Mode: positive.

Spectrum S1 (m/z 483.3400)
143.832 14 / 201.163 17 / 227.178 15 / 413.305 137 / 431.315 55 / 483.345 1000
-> No confident match or formula. Retention time: 314 s.

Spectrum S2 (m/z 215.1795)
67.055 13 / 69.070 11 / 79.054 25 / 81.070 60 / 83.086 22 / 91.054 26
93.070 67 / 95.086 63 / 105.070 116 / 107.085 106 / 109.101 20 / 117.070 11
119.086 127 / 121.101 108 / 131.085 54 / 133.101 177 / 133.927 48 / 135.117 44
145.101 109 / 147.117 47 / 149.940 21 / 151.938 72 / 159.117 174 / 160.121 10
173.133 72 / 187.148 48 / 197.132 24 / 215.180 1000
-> Ion formula C16H23+; adduct and structure open. Retention time: 306 s.
Annotated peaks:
67.055 = C5H7+
69.070 = C5H9+
79.054 = C6H7+
81.070 = C6H9+
83.086 = C6H11+
91.054 = C7H7+
93.070 = C7H9+
95.086 = C7H11+
105.070 = C8H9+
107.085 = C8H11+
109.101 = C8H13+
117.070 = C9H9+ loss of C7H14
119.086 = C9H11+ loss of C7H12
121.101 = C9H13+ loss of C7H10
131.085 = C10H11+ loss of C6H12
133.101 = C10H13+ loss of C6H10
135.117 = C10H15+ loss of C6H8
145.101 = C11H13+ loss of C5H10
147.117 = C11H15+ loss of C5H8
159.117 = C12H15+ loss of C4H8
173.133 = C13H17+ loss of C3H6
187.148 = C14H19+ loss of C2H4
215.180 = precursor

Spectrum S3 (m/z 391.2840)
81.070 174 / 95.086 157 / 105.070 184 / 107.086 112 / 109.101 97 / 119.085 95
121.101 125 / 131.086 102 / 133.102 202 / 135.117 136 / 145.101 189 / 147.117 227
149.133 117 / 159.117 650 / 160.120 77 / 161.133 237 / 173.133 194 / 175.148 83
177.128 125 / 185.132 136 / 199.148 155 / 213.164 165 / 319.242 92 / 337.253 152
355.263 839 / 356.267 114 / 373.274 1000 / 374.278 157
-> Ion C24H39O4+, likely [M+H]+ of C24H38O4; structure open. Retention time: 312 s.
Candidates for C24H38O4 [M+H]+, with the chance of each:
9% CC(CCC(=O)O)C1CCC2C3CC(=O)C4CC(O)CCC4(C)C3CCC12C
5% 3beta,7beta-Dihydroxychol-5-en-24-oic Acid, CC(CCC(=O)O)C1CCC2C3C(O)C=C4CC(O)CCC4(C)C3CCC12C
86% something else
Annotated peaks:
81.070 = C6H9+
95.086 = C7H11+
105.070 = C8H9+
107.086 = C8H11+
109.101 = C8H13+
119.085 = C9H11+
121.101 = C9H13+
131.086 = C10H11+
133.102 = C10H13+
135.117 = C10H15+
145.101 = C11H13+
147.117 = C11H15+
149.133 = C11H17+
159.117 = C12H15+
161.133 = C12H17+
173.133 = C13H17+
175.148 = C13H19+
177.128 = C12H17O+
185.132 = C14H17+
199.148 = C15H19+
213.164 = C16H21+
319.242 = C24H31+ loss of H8O4
337.253 = C24H33O+ loss of 3 H2O
355.263 = C24H35O2+ loss of 2 H2O
373.274 = C24H37O3+ loss of H2O

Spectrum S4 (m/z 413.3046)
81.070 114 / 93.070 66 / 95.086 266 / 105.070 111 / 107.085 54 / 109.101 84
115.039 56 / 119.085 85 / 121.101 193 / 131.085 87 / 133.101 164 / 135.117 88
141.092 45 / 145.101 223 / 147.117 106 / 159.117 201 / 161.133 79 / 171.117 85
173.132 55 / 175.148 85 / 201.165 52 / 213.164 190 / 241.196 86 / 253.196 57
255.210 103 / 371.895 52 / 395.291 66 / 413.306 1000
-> Ion formula C27H41O3+; adduct and structure open. Class: Steroids and steroid derivatives. Retention time: 301 s.
Candidates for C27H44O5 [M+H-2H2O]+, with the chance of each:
12% CC(=CCCC(C)C1CCC2C3C(O)CC4CC(O)CCC4(C)C3CC(O)C12C)C(=O)O
88% something else
Annotated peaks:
81.070 = C6H9+
93.070 = C7H9+
95.086 = C7H11+
105.070 = C8H9+
107.085 = C8H11+
109.101 = C8H13+
115.039 = C5H7O3+
119.085 = C9H11+
121.101 = C9H13+
131.085 = C10H11+
133.101 = C10H13+
135.117 = C10H15+
145.101 = C11H13+
147.117 = C11H15+
159.117 = C12H15+
161.133 = C12H17+
171.117 = C13H15+
173.132 = C13H17+
175.148 = C13H19+
201.165 = C15H21+
213.164 = C16H21+
241.196 = C18H25+
253.196 = C19H25+
413.306 = precursor

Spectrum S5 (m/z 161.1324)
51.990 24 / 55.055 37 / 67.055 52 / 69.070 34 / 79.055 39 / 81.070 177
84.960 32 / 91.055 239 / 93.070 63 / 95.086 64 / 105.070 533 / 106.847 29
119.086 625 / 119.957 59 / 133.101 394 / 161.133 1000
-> Ion formula C12H17+; adduct and structure open. Retention time: 300 s.
Annotated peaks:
55.055 = C4H7+
67.055 = C5H7+ loss of C7H10
69.070 = C5H9+ loss of C7H8
79.055 = C6H7+ loss of C6H10
81.070 = C6H9+ loss of C6H8
91.055 = C7H7+ loss of C5H10
93.070 = C7H9+ loss of C5H8
95.086 = C7H11+ loss of C5H6
105.070 = C8H9+ loss of C4H8
119.086 = C9H11+ loss of C3H6
133.101 = C10H13+ loss of C2H4
161.133 = precursor

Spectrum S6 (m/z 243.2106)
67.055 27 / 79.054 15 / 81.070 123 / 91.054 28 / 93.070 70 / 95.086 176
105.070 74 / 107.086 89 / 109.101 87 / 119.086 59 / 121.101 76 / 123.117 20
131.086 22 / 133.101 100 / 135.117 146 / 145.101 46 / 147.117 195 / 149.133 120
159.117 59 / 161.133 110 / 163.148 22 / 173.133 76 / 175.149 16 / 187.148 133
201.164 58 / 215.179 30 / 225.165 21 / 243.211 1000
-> Ion formula C18H27+; adduct and structure open. Retention time: 307 s.
Annotated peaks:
67.055 = C5H7+
79.054 = C6H7+
81.070 = C6H9+
91.054 = C7H7+
93.070 = C7H9+
95.086 = C7H11+
105.070 = C8H9+
107.086 = C8H11+
109.101 = C8H13+
119.086 = C9H11+
121.101 = C9H13+
123.117 = C9H15+
131.086 = C10H11+
133.101 = C10H13+
135.117 = C10H15+
145.101 = C11H13+ loss of C7H14
147.117 = C11H15+ loss of C7H12
149.133 = C11H17+ loss of C7H10
159.117 = C12H15+ loss of C6H12
161.133 = C12H17+ loss of C6H10
163.148 = C12H19+ loss of C6H8
173.133 = C13H17+ loss of C5H10
175.149 = C13H19+ loss of C5H8
187.148 = C14H19+ loss of C4H8
201.164 = C15H21+ loss of C3H6
215.179 = C16H23+ loss of C2H4
243.211 = precursor

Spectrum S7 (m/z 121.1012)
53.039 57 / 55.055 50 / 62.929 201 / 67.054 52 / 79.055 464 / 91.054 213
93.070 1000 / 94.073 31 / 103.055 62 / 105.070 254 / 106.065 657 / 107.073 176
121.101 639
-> Ion formula C9H13+; adduct and structure open. Retention time: 310 s.
Candidates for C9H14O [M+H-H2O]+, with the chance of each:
7% 2-methylocta-3,5,7-trien-2-ol, C=CC=CC=CC(C)(C)O
3% nona-3,5,7-trien-2-ol, CC=CC=CC=CC(C)O
90% something else
Annotated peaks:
53.039 = C4H5+ loss of C5H8
55.055 = C4H7+ loss of C5H6
67.054 = C5H7+ loss of C4H6
79.055 = C6H7+ loss of C3H6
91.054 = C7H7+ loss of C2H6
93.070 = C7H9+ loss of C2H4
105.070 = C8H9+ loss of CH4
121.101 = precursor

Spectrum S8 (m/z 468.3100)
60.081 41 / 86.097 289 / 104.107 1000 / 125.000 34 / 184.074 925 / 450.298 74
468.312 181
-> Level 3: LPC 14:0 | C22H46NO7P | [M+H]+. Retention time: 338 s.
Annotated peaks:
60.081 = C3H10N+
86.097 = C5H12N+
104.107 = C5H14NO+
184.074 = C5H15NO4P+
450.298 = C22H45NO6P+ loss of H2O
468.312 = precursor

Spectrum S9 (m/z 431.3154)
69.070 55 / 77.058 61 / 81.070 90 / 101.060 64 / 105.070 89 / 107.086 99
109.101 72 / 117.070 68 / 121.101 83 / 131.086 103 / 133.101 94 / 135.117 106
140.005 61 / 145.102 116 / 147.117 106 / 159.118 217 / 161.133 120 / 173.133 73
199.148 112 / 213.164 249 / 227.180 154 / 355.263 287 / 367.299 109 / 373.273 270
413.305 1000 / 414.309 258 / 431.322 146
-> Ion formula C27H43O4+; adduct and structure open. Retention time: 314 s.
Annotated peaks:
69.070 = C5H9+
81.070 = C6H9+
101.060 = C5H9O2+
105.070 = C8H9+
107.086 = C8H11+
109.101 = C8H13+
117.070 = C9H9+
121.101 = C9H13+
131.086 = C10H11+
133.101 = C10H13+
135.117 = C10H15+
145.102 = C11H13+
147.117 = C11H15+
159.118 = C12H15+
161.133 = C12H17+
173.133 = C13H17+
199.148 = C15H19+
213.164 = C16H21+
227.180 = C17H23+
355.263 = C24H35O2+ loss of C3H8O2
367.299 = C26H39O+ loss of CH2O2 + H2O
373.273 = C24H37O3+ loss of C3H6O
413.305 = C27H41O3+ loss of H2O

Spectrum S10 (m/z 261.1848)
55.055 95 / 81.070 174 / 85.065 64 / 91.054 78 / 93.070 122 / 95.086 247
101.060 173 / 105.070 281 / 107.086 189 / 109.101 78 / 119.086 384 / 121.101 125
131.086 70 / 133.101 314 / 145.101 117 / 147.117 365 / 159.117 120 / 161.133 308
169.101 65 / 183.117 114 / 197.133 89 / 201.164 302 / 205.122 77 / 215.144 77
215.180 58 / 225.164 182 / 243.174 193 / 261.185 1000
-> Ion formula C17H25O2+; adduct and structure open. Retention time: 306 s.
Annotated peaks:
55.055 = C4H7+
81.070 = C6H9+
85.065 = C5H9O+
91.054 = C7H7+
93.070 = C7H9+
95.086 = C7H11+
101.060 = C5H9O2+
105.070 = C8H9+
107.086 = C8H11+
109.101 = C8H13+
119.086 = C9H11+
121.101 = C9H13+
131.086 = C10H11+
133.101 = C10H13+
145.101 = C11H13+
147.117 = C11H15+
159.117 = C12H15+
161.133 = C12H17+
183.117 = C14H15+ loss of C3H10O2
197.133 = C15H17+ loss of C2H8O2
201.164 = C15H21+ loss of C2H4O2
205.122 = C13H17O2+ loss of C4H8
215.144 = C15H19O+ loss of C2H6O
215.180 = C16H23+ loss of CH2O2
225.164 = C17H21+ loss of 2 H2O
243.174 = C17H23O+ loss of H2O
261.185 = precursor

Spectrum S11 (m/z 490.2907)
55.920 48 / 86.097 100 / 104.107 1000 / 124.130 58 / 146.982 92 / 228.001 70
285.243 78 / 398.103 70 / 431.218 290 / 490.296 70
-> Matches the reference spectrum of LPC 14:0: C22H46NO7P, ion [M+Na]+. Branching and the place of the chain on the backbone are not determined. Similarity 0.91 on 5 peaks. Retention time: 340 s.
Annotated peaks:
86.097 = C5H12N+
104.107 = C5H14NO+
146.982 = C2H5NaO4P+
285.243 = C17H33O3+
431.218 = C19H37NaO7P+ loss of C3H9N
490.296 = precursor

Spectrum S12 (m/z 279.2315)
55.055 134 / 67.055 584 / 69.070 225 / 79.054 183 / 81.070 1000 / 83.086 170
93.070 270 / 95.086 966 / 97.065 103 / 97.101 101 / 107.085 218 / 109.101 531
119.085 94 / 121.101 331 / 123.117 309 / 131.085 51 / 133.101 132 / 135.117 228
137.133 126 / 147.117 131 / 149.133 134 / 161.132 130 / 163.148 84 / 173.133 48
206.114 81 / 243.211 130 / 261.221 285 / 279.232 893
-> Ion formula C18H31O2+; adduct and structure open. Retention time: 319 s.
Annotated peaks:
55.055 = C4H7+
67.055 = C5H7+
69.070 = C5H9+
79.054 = C6H7+
81.070 = C6H9+
83.086 = C6H11+
93.070 = C7H9+
95.086 = C7H11+
97.065 = C6H9O+
97.101 = C7H13+
107.085 = C8H11+
109.101 = C8H13+
119.085 = C9H11+
121.101 = C9H13+
123.117 = C9H15+
131.085 = C10H11+
133.101 = C10H13+
135.117 = C10H15+
137.133 = C10H17+
147.117 = C11H15+
149.133 = C11H17+
161.132 = C12H17+
163.148 = C12H19+
243.211 = C18H27+ loss of 2 H2O
261.221 = C18H29O+ loss of H2O
279.232 = precursor

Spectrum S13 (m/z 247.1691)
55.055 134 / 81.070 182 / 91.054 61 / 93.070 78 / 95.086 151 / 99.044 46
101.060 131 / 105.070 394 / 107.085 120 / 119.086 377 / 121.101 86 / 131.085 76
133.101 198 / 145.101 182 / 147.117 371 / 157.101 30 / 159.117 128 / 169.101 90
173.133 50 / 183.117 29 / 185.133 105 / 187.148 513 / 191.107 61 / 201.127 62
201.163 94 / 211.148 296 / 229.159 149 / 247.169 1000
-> Ion formula C16H23O2+; adduct and structure open. Retention time: 305 s.
Annotated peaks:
55.055 = C4H7+
81.070 = C6H9+
91.054 = C7H7+
93.070 = C7H9+
95.086 = C7H11+
99.044 = C5H7O2+
101.060 = C5H9O2+
105.070 = C8H9+
107.085 = C8H11+
119.086 = C9H11+
121.101 = C9H13+
131.085 = C10H11+
133.101 = C10H13+
145.101 = C11H13+
147.117 = C11H15+
157.101 = C12H13+ loss of C4H10O2
159.117 = C12H15+ loss of C4H8O2
169.101 = C13H13+ loss of C3H10O2
173.133 = C13H17+ loss of C3H6O2
183.117 = C14H15+ loss of C2H8O2
185.133 = C14H17+ loss of C2H6O2
187.148 = C14H19+ loss of C2H4O2
191.107 = C12H15O2+ loss of C4H8
201.127 = C14H17O+ loss of C2H6O
201.163 = C15H21+ loss of CH2O2
211.148 = C16H19+ loss of 2 H2O
229.159 = C16H21O+ loss of H2O
247.169 = precursor

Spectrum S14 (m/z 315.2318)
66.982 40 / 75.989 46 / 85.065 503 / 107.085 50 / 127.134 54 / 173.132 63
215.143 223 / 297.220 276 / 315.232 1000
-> Ion formula C21H31O2+; adduct and structure open. Retention time: 318 s.
Candidates, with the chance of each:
30% Alfaxalone, CC(=O)C1CCC2C3CCC4CC(O)CCC4(C)C3C(=O)CC12C as [M+H-H2O]+
25% 7-Dehydropregnenolone, CC(=O)C1CCC2C3=CC=C4CC(O)CCC4(C)C3CCC12C as [M+H]+
45% something else
Annotated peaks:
85.065 = C5H9O+
107.085 = C8H11+
173.132 = C13H17+
215.143 = C15H19O+
297.220 = C21H29O+ loss of H2O
315.232 = precursor

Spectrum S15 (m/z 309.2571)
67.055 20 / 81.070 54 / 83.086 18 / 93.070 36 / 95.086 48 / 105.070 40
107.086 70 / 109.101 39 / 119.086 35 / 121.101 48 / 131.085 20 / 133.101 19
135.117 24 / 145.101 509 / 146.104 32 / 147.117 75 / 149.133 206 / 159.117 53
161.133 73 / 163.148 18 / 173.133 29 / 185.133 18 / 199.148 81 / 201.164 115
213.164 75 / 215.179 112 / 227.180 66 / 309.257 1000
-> Ion formula C23H33+; adduct and structure open. Possibly formed in the source. Retention time: 326 s.
Annotated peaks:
81.070 = C6H9+
93.070 = C7H9+
95.086 = C7H11+
105.070 = C8H9+
107.086 = C8H11+
109.101 = C8H13+
119.086 = C9H11+
121.101 = C9H13+
131.085 = C10H11+
135.117 = C10H15+
145.101 = C11H13+
147.117 = C11H15+
149.133 = C11H17+
159.117 = C12H15+
161.133 = C12H17+
173.133 = C13H17+
199.148 = C15H19+
201.164 = C15H21+
213.164 = C16H21+ loss of C7H12
215.179 = C16H23+ loss of C7H10
227.180 = C17H23+ loss of C6H10
309.257 = precursor

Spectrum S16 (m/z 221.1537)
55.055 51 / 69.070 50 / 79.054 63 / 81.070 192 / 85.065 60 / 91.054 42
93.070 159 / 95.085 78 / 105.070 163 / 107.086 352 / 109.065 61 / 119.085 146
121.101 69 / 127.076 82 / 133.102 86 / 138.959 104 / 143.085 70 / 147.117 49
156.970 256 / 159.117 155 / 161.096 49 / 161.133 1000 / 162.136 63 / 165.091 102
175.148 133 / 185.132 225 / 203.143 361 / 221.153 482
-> Ion formula C14H21O2+; adduct and structure open. Retention time: 310 s.
Annotated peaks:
55.055 = C4H7+
69.070 = C5H9+
79.054 = C6H7+
81.070 = C6H9+
85.065 = C5H9O+
91.054 = C7H7+
93.070 = C7H9+
95.085 = C7H11+
105.070 = C8H9+
107.086 = C8H11+
109.065 = C7H9O+
119.085 = C9H11+
121.101 = C9H13+
127.076 = C7H11O2+ loss of C7H10
133.102 = C10H13+ loss of C4H8O2
143.085 = C11H11+ loss of C3H10O2
147.117 = C11H15+ loss of C3H6O2
159.117 = C12H15+ loss of C2H6O2
161.096 = C11H13O+ loss of C3H8O
161.133 = C12H17+ loss of C2H4O2
165.091 = C10H13O2+ loss of C4H8
175.148 = C13H19+ loss of CH2O2
185.132 = C14H17+ loss of 2 H2O
203.143 = C14H19O+ loss of H2O
221.153 = precursor

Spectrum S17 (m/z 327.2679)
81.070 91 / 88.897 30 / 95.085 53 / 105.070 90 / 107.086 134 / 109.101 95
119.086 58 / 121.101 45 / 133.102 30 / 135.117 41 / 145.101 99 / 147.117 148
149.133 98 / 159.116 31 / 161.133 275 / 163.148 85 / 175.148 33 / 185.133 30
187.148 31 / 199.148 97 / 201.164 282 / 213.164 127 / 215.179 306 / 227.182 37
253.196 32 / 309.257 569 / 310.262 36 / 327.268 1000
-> Ion formula C23H35O+; adduct and structure open. Class: Steroids and steroid derivatives. Retention time: 325 s.
Candidates, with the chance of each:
17% C=C1C=CCC23CCC4C(CCC5CC(O)CCC54C)C2CCC13 as [M+H]+
9% C#CC(C)C1CCC2C3CC=C4CC(O)CCC4(C)C3CCC12C as [M+H]+
5% CC1CC(O)CC2CCC3=C4CCC5CCCCC5C4=CCC3C12 as [M+H]+
4% C=C=CC(O)C1CCC2C3CCC4CC(O)CCC4(C)C3CCC12C as [M+H-H2O]+
65% something else
Annotated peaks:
81.070 = C6H9+
95.085 = C7H11+
105.070 = C8H9+
107.086 = C8H11+
109.101 = C8H13+
119.086 = C9H11+
121.101 = C9H13+
133.102 = C10H13+
135.117 = C10H15+
145.101 = C11H13+
147.117 = C11H15+
149.133 = C11H17+
159.116 = C12H15+
161.133 = C12H17+
163.148 = C12H19+
175.148 = C13H19+
185.133 = C14H17+
187.148 = C14H19+
199.148 = C15H19+
201.164 = C15H21+
213.164 = C16H21+
215.179 = C16H23+
309.257 = C23H33+ loss of H2O
327.268 = precursor

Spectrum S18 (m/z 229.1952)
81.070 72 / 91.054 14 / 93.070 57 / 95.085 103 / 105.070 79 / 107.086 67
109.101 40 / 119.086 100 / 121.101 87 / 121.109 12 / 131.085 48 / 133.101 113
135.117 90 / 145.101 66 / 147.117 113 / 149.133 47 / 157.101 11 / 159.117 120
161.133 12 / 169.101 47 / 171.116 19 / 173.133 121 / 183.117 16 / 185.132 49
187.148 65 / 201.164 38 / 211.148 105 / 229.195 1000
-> Ion formula C17H25+; adduct and structure open. Retention time: 309 s.
Annotated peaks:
81.070 = C6H9+
91.054 = C7H7+
93.070 = C7H9+
95.085 = C7H11+
105.070 = C8H9+
107.086 = C8H11+
109.101 = C8H13+
119.086 = C9H11+
121.101 = C9H13+
131.085 = C10H11+ loss of C7H14
133.101 = C10H13+ loss of C7H12
135.117 = C10H15+ loss of C7H10
145.101 = C11H13+ loss of C6H12
147.117 = C11H15+ loss of C6H10
149.133 = C11H17+ loss of C6H8
157.101 = C12H13+ loss of C5H12
159.117 = C12H15+ loss of C5H10
161.133 = C12H17+ loss of C5H8
171.116 = C13H15+ loss of C4H10
173.133 = C13H17+ loss of C4H8
185.132 = C14H17+ loss of C3H8
187.148 = C14H19+ loss of C3H6
201.164 = C15H21+ loss of C2H4
229.195 = precursor

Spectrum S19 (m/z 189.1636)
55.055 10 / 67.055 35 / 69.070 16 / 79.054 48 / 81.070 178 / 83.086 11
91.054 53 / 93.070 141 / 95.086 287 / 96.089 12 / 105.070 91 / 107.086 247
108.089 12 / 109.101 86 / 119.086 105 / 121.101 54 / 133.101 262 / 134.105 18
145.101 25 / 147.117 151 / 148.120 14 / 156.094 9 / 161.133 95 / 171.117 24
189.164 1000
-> Ion formula C14H21+; adduct and structure open. Retention time: 308 s.
Annotated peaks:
67.055 = C5H7+
69.070 = C5H9+
79.054 = C6H7+
81.070 = C6H9+
91.054 = C7H7+ loss of C7H14
93.070 = C7H9+ loss of C7H12
95.086 = C7H11+ loss of C7H10
105.070 = C8H9+ loss of C6H12
107.086 = C8H11+ loss of C6H10
109.101 = C8H13+ loss of C6H8
119.086 = C9H11+ loss of C5H10
121.101 = C9H13+ loss of C5H8
133.101 = C10H13+ loss of C4H8
145.101 = C11H13+ loss of C3H8
147.117 = C11H15+ loss of C3H6
161.133 = C12H17+ loss of C2H4
189.164 = precursor

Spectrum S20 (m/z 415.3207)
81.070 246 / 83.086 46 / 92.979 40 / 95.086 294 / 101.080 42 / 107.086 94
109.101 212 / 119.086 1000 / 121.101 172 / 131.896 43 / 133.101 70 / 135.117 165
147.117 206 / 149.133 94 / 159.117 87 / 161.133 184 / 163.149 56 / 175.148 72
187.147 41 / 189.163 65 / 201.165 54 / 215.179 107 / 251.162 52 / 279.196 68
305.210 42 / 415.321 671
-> Ion formula C27H43O3+; adduct and structure open. Retention time: 340 s.
Annotated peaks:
81.070 = C6H9+
83.086 = C6H11+
95.086 = C7H11+
107.086 = C8H11+
109.101 = C8H13+
119.086 = C9H11+
121.101 = C9H13+
133.101 = C10H13+
135.117 = C10H15+
147.117 = C11H15+
149.133 = C11H17+
159.117 = C12H15+
161.133 = C12H17+
163.149 = C12H19+
175.148 = C13H19+
189.163 = C14H21+
215.179 = C16H23+
279.196 = C17H27O3+
415.321 = precursor

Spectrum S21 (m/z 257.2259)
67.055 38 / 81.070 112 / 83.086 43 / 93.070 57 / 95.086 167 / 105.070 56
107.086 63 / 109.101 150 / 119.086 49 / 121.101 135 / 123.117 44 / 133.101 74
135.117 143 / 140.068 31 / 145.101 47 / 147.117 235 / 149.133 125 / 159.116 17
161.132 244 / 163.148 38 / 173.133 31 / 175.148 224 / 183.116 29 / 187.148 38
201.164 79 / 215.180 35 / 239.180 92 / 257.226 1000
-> Ion formula C19H29+; adduct and structure open. Class: Steroids and steroid derivatives. Retention time: 308 s.
Candidates, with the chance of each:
14% Androstane-3,17-diol, CC12CCC3C(CCC4CC(O)CCC43C)C1CCC2O as [M+H-2H2O]+
9% CC12CCCC1C1CC=C3CC(O)CCC3(C)C1CC2 as [M+H-H2O]+
9% CC12CCCC=C1CCC1C2CCC2(C)C(O)CCC12 as [M+H-H2O]+
68% something else
Annotated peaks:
67.055 = C5H7+
81.070 = C6H9+
83.086 = C6H11+
93.070 = C7H9+
95.086 = C7H11+
105.070 = C8H9+
107.086 = C8H11+
109.101 = C8H13+
119.086 = C9H11+
121.101 = C9H13+
123.117 = C9H15+
133.101 = C10H13+
135.117 = C10H15+
145.101 = C11H13+
147.117 = C11H15+
149.133 = C11H17+
159.116 = C12H15+ loss of C7H14
161.132 = C12H17+ loss of C7H12
163.148 = C12H19+ loss of C7H10
173.133 = C13H17+ loss of C6H12
175.148 = C13H19+ loss of C6H10
187.148 = C14H19+ loss of C5H10
201.164 = C15H21+ loss of C4H8
215.180 = C16H23+ loss of C3H6
257.226 = precursor

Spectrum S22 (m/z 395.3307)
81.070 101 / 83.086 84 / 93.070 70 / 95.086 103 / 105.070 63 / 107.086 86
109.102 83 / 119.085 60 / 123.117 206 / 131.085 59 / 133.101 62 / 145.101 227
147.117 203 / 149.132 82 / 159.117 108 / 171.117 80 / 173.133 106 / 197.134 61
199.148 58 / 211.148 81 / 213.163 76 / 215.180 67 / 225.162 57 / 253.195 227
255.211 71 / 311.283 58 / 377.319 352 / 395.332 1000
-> Ion formula C28H43O+; adduct and structure open. Retention time: 328 s.
Annotated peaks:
81.070 = C6H9+
83.086 = C6H11+
93.070 = C7H9+
95.086 = C7H11+
105.070 = C8H9+
107.086 = C8H11+
109.102 = C8H13+
119.085 = C9H11+
123.117 = C9H15+
131.085 = C10H11+
133.101 = C10H13+
145.101 = C11H13+
147.117 = C11H15+
149.132 = C11H17+
159.117 = C12H15+
171.117 = C13H15+
173.133 = C13H17+
199.148 = C15H19+
211.148 = C16H19+
213.163 = C16H21+
215.180 = C16H23+
253.195 = C19H25+
255.211 = C19H27+
377.319 = C28H41+ loss of H2O
395.332 = precursor

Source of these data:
Organism or sample type: Rattus
Acquired on: Q Exactive
Preparation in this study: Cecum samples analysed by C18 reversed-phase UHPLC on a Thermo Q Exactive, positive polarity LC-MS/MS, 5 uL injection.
Material: cecum
Method: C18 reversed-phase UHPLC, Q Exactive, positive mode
Project: SEED - Rat Cecum
Keywords: SEED, CMI, rat, cecum
MassIVE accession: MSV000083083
